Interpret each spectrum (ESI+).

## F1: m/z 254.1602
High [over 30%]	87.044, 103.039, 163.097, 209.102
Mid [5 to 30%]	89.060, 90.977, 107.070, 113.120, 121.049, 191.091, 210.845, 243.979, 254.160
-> C10H24NO6+; most likely C10H20O6 as [M+NH4]+. No structure assigned. Estimated probability 0.95. Retention 1.9 min.
Candidates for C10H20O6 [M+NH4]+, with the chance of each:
- ethyl 2-[2-[2-(2-hydroxyethoxy)ethoxy]ethoxy]acetate, CCOC(=O)COCCOCCOCCO, p=0.23
- not listed, p=0.77
Peak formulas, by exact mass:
- 254.160 C10H24NO6+ (precursor)
- 209.102 C8H17O6+ loss of C2H7N
- 191.091 C8H15O5+ loss of C2H9NO
- 163.097 C7H15O4+ loss of C3H9NO2
- 121.049 C4H9O4+ loss of C6H15NO2
- 107.070 C4H11O3+ loss of C6H13NO3
- 103.039 C4H7O3+ loss of C6H17NO3
- 89.060 C4H9O2+ loss of C6H15NO4
- 87.044 C4H7O2+ loss of C6H17NO4

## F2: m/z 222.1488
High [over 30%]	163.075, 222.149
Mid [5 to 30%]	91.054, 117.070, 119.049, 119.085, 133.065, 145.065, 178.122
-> Ion formula C13H20NO2+; adduct and structure open. Estimated probability 1.00. Retention 2.4 min.
Peak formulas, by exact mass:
- 222.149 C13H20NO2+ (precursor)
- 178.122 C11H16NO+ loss of C2H4O
- 163.075 C10H11O2+ loss of C3H9N
- 145.065 C10H9O+ loss of C3H11NO
- 133.065 C9H9O+ loss of C4H11NO
- 119.085 C9H11+ loss of C4H9NO2
- 119.049 C8H7O+ loss of C5H13NO
- 117.070 C9H9+ loss of C4H11NO2
- 91.054 C7H7+ loss of C6H13NO2

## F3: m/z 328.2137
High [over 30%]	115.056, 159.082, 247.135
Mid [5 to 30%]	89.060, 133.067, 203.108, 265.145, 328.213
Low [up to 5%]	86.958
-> Unknown. Retention 2.4 min.

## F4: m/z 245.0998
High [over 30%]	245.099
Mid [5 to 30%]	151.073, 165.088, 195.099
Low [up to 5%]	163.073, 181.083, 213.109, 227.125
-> C9H18NaO6+; most likely C9H18O6 as [M+Na]+. No structure assigned. This ion alone may not settle the call. Estimated probability 0.90. Retention 2.7 min.
Peak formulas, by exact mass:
- 245.099 C9H18NaO6+ (precursor)
- 181.083 C8H14NaO3+ loss of CH2O2 + H2O
- 165.088 C8H14NaO2+ loss of CH4O4
- 151.073 C7H12NaO2+ loss of C2H6O4

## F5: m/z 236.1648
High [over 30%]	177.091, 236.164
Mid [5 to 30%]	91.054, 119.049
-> C14H22NO2+; most likely C14H22NO2 as [M]+. No structure assigned. Estimated probability 0.81. Retention 2.8 min.
Candidates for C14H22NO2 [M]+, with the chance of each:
- trimethyl-(4-oxo-4-phenylmethoxybutyl)azanium, C[N+](C)(C)CCCC(=O)OCc1ccccc1, p=0.30
- CC(C[N+](C)(C)C)OC(=O)Cc1ccccc1 (in silico), p=0.06
- not listed, p=0.64
Peak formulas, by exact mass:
- 236.164 C14H22NO2+ (precursor)
- 177.091 C11H13O2+ loss of C3H9N
- 119.049 C8H7O+ loss of C6H15NO
- 91.054 C7H7+ loss of C7H15NO2

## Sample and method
Mass spectrometer: Q Exactive
Sample: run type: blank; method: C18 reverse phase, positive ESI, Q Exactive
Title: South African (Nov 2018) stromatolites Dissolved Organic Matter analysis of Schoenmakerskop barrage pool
